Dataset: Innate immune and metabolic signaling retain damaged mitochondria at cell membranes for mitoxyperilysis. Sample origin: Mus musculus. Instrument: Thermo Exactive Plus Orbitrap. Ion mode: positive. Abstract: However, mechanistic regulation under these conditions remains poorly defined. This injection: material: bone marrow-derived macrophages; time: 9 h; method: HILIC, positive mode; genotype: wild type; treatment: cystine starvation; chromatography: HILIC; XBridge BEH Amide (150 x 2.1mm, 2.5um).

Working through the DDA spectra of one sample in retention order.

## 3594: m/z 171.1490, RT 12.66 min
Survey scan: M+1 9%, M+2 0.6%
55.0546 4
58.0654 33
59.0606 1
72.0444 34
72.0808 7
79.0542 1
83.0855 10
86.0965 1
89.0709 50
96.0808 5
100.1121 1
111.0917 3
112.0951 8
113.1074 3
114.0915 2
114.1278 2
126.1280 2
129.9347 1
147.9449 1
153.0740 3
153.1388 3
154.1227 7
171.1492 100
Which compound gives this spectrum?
Likely formula C9H18N2O ([M+H]+, ion C9H19N2O+). Estimated probability 0.82.
Ranked candidates for C9H18N2O [M+H]+: CC1(C)CC(=NO)CC(C)(C)N1: 0.10; something else: 0.90
Annotated peaks: 55.0546 C4H7+ (C5H12N2O lost); 58.0654 C3H8N+ (C6H11NO lost); 72.0444 C3H6NO+ (C6H13N lost); 72.0808 C4H10N+ (C5H9NO lost); 83.0855 C6H11+ (C3H8N2O lost); 89.0709 C3H9N2O+ (C6H10 lost); 96.0808 C6H10N+ (C3H9NO lost); 111.0917 C6H11N2+ (C3H8O lost); 113.1074 C6H13N2+ (C3H6O lost); 114.0915 C6H12NO+ (C3H7N lost); 126.1280 C8H16N+ (CH3NO lost); 153.1388 C9H17N2+ (H2O lost); 154.1227 C9H16NO+ (NH3 lost); 171.1492 C9H19N2O+ precursor

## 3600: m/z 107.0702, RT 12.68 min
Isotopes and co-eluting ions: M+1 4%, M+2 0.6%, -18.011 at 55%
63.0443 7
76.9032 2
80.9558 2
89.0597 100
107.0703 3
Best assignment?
The ion is C4H11O3+. Estimated probability 1.00.
Ranked candidates for C4H10O3 [M+H]+: Diethylene glycol, OCCOCCO: 0.11; 1,2,4-Butanetriol, OCCC(O)CO: 0.08; something else: 0.81
Annotated peaks: 63.0443 C2H7O2+ (C2H4O lost); 89.0597 C4H9O2+ (H2O lost); 107.0703 C4H11O3+ precursor

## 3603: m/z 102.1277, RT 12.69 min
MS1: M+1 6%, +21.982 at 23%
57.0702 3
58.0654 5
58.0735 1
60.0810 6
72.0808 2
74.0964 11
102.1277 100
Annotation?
The ion is C6H16N+. Estimated probability 1.00.
Annotated peaks: 57.0702 C4H9+ (C2H7N lost); 58.0654 C3H8N+ (C3H8 lost); 60.0810 C3H10N+ (C3H6 lost); 72.0808 C4H10N+ (C2H6 lost); 74.0964 C4H12N+ (C2H4 lost); 102.1277 C6H16N+ precursor

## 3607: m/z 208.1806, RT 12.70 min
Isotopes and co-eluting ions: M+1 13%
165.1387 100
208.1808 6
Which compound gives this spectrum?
The ion is C12H22N3+. Estimated probability 0.92.
Annotated peaks: 165.1387 C10H17N2+ (C2H5N lost); 208.1808 C12H22N3+ precursor

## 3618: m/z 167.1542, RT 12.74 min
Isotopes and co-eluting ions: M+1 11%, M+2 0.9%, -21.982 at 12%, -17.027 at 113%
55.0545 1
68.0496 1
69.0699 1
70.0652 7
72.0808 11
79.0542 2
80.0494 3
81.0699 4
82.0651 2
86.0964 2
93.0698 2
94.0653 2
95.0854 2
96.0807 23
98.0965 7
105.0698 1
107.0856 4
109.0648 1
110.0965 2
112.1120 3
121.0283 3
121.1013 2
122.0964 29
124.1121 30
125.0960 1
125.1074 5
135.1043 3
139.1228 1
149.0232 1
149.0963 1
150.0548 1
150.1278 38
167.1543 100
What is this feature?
The ion is C10H19N2+. Estimated probability 0.99.
Annotated peaks: 70.0652 C4H8N+ (C6H11N lost); 72.0808 C4H10N+ (C6H9N lost); 79.0542 C6H7+ (C4H12N2 lost); 80.0494 C5H6N+ (C5H13N lost); 81.0699 C6H9+ (C4H10N2 lost); 82.0651 C5H8N+ (C5H11N lost); 86.0964 C5H12N+ (C5H7N lost); 93.0698 C7H9+ (C3H10N2 lost); 94.0653 C6H8N+ (C4H11N lost); 95.0854 C7H11+ (C3H8N2 lost); 96.0807 C6H10N+ (C4H9N lost); 98.0965 C6H12N+ (C4H7N lost); 107.0856 C8H11+ (C2H8N2 lost); 110.0965 C7H12N+ (C3H7N lost); 112.1120 C7H14N+ (C3H5N lost); 121.1013 C9H13+ (CH6N2 lost); 122.0964 C8H12N+ (C2H7N lost); 124.1121 C8H14N+ (C2H5N lost); 125.1074 C7H13N2+ (C3H6 lost); 150.1278 C10H16N+ (NH3 lost); 167.1543 C10H19N2+ precursor
